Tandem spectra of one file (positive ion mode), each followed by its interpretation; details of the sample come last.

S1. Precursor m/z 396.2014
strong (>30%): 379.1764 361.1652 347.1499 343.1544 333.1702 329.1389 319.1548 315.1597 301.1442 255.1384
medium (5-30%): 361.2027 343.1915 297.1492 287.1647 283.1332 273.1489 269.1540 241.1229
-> C20H30NO7+; most likely C20H26O7 as [M+NH4]+. No structure assigned. Retention time: 7.2 min.
Annotated peaks: 255.1384 C17H19O2+ | 269.1540 C18H21O2+ | 273.1489 C17H21O3+ | 283.1332 C18H19O3+ | 287.1647 C18H23O3+ | 297.1492 C19H21O3+ (CH9NO4 lost) | 301.1442 C18H21O4+ (C2H9NO3 lost) | 315.1597 C19H23O4+ (CH7NO3 lost) | 319.1548 C18H23O5+ (C2H7NO2 lost) | 329.1389 C19H21O5+ (CH9NO2 lost) | 333.1702 C19H25O5+ (CH5NO2 lost) | 343.1544 C20H23O5+ (2 H2O + NH3 lost) | 347.1499 C19H23O6+ (CH7NO lost) | 361.1652 C20H25O6+ (H2O + NH3 lost) | 379.1764 C20H27O7+ (NH3 lost)

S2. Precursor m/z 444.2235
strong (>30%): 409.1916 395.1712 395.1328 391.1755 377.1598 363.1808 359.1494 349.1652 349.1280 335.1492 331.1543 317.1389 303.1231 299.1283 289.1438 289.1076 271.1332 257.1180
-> C21H34NO9+; most likely C21H30O9 as [M+NH4]+. No structure assigned. Retention time: 7.1 min.
Annotated peaks: 299.1283 C18H19O4+ | 317.1389 C18H21O5+ | 331.1543 C19H23O5+ | 335.1492 C18H23O6+ | 349.1280 C18H21O7+ (C3H13NO2 lost) | 349.1652 C19H25O6+ (C2H9NO3 lost) | 359.1494 C20H23O6+ (CH11NO3 lost) | 363.1808 C20H27O6+ (CH7NO3 lost) | 377.1598 C20H25O7+ (CH9NO2 lost) | 391.1755 C21H27O7+ (2 H2O + NH3 lost) | 395.1712 C20H27O8+ (CH7NO lost)

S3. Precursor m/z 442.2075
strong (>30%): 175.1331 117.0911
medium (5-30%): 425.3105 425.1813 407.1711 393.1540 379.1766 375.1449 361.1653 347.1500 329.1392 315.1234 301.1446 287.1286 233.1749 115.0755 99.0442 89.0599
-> C21H32NO9+; most likely C21H28O9 as [M+NH4]+. No structure assigned. Retention time: 7.1 min.
Annotated peaks: 89.0599 C4H9O2+ | 99.0442 C5H7O2+ | 115.0755 C6H11O2+ | 117.0911 C6H13O2+ | 175.1331 C9H19O3+ | 233.1749 C12H25O4+ | 301.1446 C18H21O4+ | 315.1234 C18H19O5+ | 329.1392 C19H21O5+ | 347.1500 C19H23O6+ (C2H9NO3 lost) | 361.1653 C20H25O6+ (CH7NO3 lost) | 375.1449 C20H23O7+ (CH9NO2 lost) | 379.1766 C20H27O7+ (CH5NO2 lost) | 393.1540 C20H25O8+ (CH7NO lost) | 407.1711 C21H27O8+ (H2O + NH3 lost) | 425.1813 C21H29O9+ (NH3 lost)

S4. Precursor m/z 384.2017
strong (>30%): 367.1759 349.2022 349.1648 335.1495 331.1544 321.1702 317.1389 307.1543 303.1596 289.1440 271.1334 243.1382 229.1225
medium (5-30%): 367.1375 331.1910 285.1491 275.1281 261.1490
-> C19H30NO7+; most likely C19H26O7 as [M+NH4]+. No structure assigned. Retention time: 7.2 min.
Annotated peaks: 243.1382 C16H19O2+ | 261.1490 C16H21O3+ | 271.1334 C17H19O3+ | 275.1281 C16H19O4+ | 285.1491 C18H21O3+ (CH9NO4 lost) | 289.1440 C17H21O4+ (C2H9NO3 lost) | 303.1596 C18H23O4+ (CH7NO3 lost) | 307.1543 C17H23O5+ (C2H7NO2 lost) | 317.1389 C18H21O5+ (CH9NO2 lost) | 321.1702 C18H25O5+ (CH5NO2 lost) | 331.1544 C19H23O5+ (2 H2O + NH3 lost) | 335.1495 C18H23O6+ (CH7NO lost) | 349.1648 C19H25O6+ (H2O + NH3 lost) | 367.1759 C19H27O7+ (NH3 lost)

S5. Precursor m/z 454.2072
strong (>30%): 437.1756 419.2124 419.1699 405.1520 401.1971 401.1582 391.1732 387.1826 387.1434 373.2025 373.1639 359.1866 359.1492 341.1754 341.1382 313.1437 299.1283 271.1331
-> C22H32NO9+; most likely C22H28O9 as [M+NH4]+. No structure assigned. Retention time: 7.2 min.
Annotated peaks: 271.1331 C17H19O3+ | 313.1437 C19H21O4+ | 341.1382 C20H21O5+ | 341.1754 C21H25O4+ | 359.1492 C20H23O6+ (C2H9NO3 lost) | 359.1866 C21H27O5+ (CH5NO4 lost) | 373.1639 C21H25O6+ (CH7NO3 lost) | 387.1434 C21H23O7+ (CH9NO2 lost) | 419.1699 C22H27O8+ (H2O + NH3 lost)

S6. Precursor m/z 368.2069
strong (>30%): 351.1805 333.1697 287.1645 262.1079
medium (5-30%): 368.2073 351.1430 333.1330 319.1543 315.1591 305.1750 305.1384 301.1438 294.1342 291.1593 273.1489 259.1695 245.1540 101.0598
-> C19H30NO6+; most likely C19H26O6 as [M+NH4]+. No structure assigned. Retention time: 7.2 min.
Annotated peaks: 101.0598 C5H9O2+ | 245.1540 C16H21O2+ | 259.1695 C17H23O2+ | 273.1489 C17H21O3+ (C2H9NO3 lost) | 287.1645 C18H23O3+ (CH7NO3 lost) | 291.1593 C17H23O4+ (C2H7NO2 lost) | 294.1342 C15H20NO5+ (C4H10O lost) | 301.1438 C18H21O4+ (CH9NO2 lost) | 305.1384 C17H21O5+ (C2H9NO lost) | 305.1750 C18H25O4+ (CH5NO2 lost) | 315.1591 C19H23O4+ (2 H2O + NH3 lost) | 319.1543 C18H23O5+ (CH7NO lost) | 333.1697 C19H25O5+ (H2O + NH3 lost) | 351.1805 C19H27O6+ (NH3 lost) | 368.2073 C19H30NO6+ precursor

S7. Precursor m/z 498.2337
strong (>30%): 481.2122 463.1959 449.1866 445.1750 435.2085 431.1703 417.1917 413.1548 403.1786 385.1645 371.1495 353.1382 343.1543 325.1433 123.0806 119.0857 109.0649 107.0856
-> Composition C24H36NO10+; not identified further. Retention time: 7.2 min.
Annotated peaks: 107.0856 C8H11+ | 109.0649 C7H9O+ | 119.0857 C9H11+ | 123.0806 C8H11O+ | 353.1382 C21H21O5+ | 371.1495 C21H23O6+ | 385.1645 C22H25O6+ | 417.1917 C23H29O7+ (CH7NO3 lost) | 431.1703 C23H27O8+ (CH9NO2 lost) | 463.1959 C24H31O9+ (H2O + NH3 lost)

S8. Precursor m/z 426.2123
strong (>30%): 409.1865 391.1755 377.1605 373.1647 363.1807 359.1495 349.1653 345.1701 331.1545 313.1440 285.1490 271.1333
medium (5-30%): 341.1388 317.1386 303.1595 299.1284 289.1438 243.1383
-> C21H32NO8+; most likely C21H28O8 as [M+NH4]+. No structure assigned. Retention time: 7.2 min.
Annotated peaks: 243.1383 C16H19O2+ | 285.1490 C18H21O3+ | 289.1438 C17H21O4+ | 299.1284 C18H19O4+ | 303.1595 C18H23O4+ | 313.1440 C19H21O4+ | 317.1386 C18H21O5+ | 331.1545 C19H23O5+ (C2H9NO3 lost) | 341.1388 C20H21O5+ (CH11NO3 lost) | 345.1701 C20H25O5+ (CH7NO3 lost) | 349.1653 C19H25O6+ (C2H7NO2 lost) | 359.1495 C20H23O6+ (CH9NO2 lost) | 363.1807 C20H27O6+ (CH5NO2 lost) | 373.1647 C21H25O6+ (2 H2O + NH3 lost) | 377.1605 C20H25O7+ (CH7NO lost) | 391.1755 C21H27O7+ (H2O + NH3 lost) | 409.1865 C21H29O8+ (NH3 lost)

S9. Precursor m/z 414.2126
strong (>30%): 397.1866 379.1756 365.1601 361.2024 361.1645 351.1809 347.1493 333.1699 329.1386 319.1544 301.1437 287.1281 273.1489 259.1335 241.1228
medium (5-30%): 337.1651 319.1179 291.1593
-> C20H32NO8+; most likely C20H28O8 as [M+NH4]+. No structure assigned. Retention time: 7.1 min.
Annotated peaks: 273.1489 C17H21O3+ | 287.1281 C17H19O4+ | 291.1593 C17H23O4+ | 301.1437 C18H21O4+ | 319.1179 C17H19O6+ (C3H13NO2 lost) | 319.1544 C18H23O5+ (C2H9NO3 lost) | 329.1386 C19H21O5+ (CH11NO3 lost) | 333.1699 C19H25O5+ (CH7NO3 lost) | 337.1651 C18H25O6+ (C2H7NO2 lost) | 347.1493 C19H23O6+ (CH9NO2 lost) | 351.1809 C19H27O6+ (CH5NO2 lost) | 361.1645 C20H25O6+ (2 H2O + NH3 lost) | 365.1601 C19H25O7+ (CH7NO lost) | 379.1756 C20H27O7+ (H2O + NH3 lost) | 397.1866 C20H29O8+ (NH3 lost)

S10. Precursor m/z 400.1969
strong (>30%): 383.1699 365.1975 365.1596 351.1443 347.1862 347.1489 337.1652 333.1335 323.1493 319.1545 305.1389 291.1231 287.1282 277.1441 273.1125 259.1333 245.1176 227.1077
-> C19H30NO8+; most likely C19H26O8 as [M+NH4]+. No structure assigned. Retention time: 7.1 min.
Annotated peaks: 259.1333 C16H19O3+ | 273.1125 C16H17O4+ | 277.1441 C16H21O4+ | 287.1282 C17H19O4+ | 291.1231 C16H19O5+ | 305.1389 C17H21O5+ (C2H9NO3 lost) | 319.1545 C18H23O5+ (CH7NO3 lost) | 323.1493 C17H23O6+ (C2H7NO2 lost) | 333.1335 C18H21O6+ (CH9NO2 lost) | 337.1652 C18H25O6+ (CH5NO2 lost) | 347.1489 C19H23O6+ (2 H2O + NH3 lost) | 351.1443 C18H23O7+ (CH7NO lost) | 365.1596 C19H25O7+ (H2O + NH3 lost) | 383.1699 C19H27O8+ (NH3 lost)

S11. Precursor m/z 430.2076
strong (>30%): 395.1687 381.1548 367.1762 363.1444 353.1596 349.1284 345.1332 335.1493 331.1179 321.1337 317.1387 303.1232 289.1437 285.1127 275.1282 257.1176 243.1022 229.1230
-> C20H32NO9+; most likely C20H28O9 as [M+NH4]+. No structure assigned. Retention time: 7.2 min.
Annotated peaks: 229.1230 C15H17O2+ | 285.1127 C17H17O4+ | 289.1437 C17H21O4+ | 303.1232 C17H19O5+ | 317.1387 C18H21O5+ | 321.1337 C17H21O6+ | 331.1179 C18H19O6+ (C2H13NO3 lost) | 335.1493 C18H23O6+ (C2H9NO3 lost) | 345.1332 C19H21O6+ (CH11NO3 lost) | 349.1284 C18H21O7+ (C2H11NO2 lost) | 353.1596 C18H25O7+ (C2H7NO2 lost) | 363.1444 C19H23O7+ (CH9NO2 lost) | 367.1762 C19H27O7+ (CH5NO2 lost) | 381.1548 C19H25O8+ (CH7NO lost)

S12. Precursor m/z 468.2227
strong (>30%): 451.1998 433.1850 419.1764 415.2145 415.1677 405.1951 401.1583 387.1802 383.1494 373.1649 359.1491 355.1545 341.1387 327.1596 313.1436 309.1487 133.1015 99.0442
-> C23H34NO9+; most likely C23H30O9 as [M+NH4]+. No structure assigned. Retention time: 7.2 min.
Annotated peaks: 99.0442 C5H7O2+ | 133.1015 C10H13+ | 309.1487 C20H21O3+ | 327.1596 C20H23O4+ | 341.1387 C20H21O5+ | 355.1545 C21H23O5+ | 359.1491 C20H23O6+ | 373.1649 C21H25O6+ (C2H9NO3 lost) | 383.1494 C22H23O6+ (CH11NO3 lost) | 387.1802 C22H27O6+ (CH7NO3 lost) | 433.1850 C23H29O8+ (H2O + NH3 lost)

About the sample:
Source given for the study: environmental samples
MS platform: Q Exactive
Study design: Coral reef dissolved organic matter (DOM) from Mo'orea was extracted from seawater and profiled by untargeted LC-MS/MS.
Method: Q Exactive LC-MS/MS, PPL extract
Setting: coral reef, Mo'orea
Material: seawater DOM (PPL extract)
Title: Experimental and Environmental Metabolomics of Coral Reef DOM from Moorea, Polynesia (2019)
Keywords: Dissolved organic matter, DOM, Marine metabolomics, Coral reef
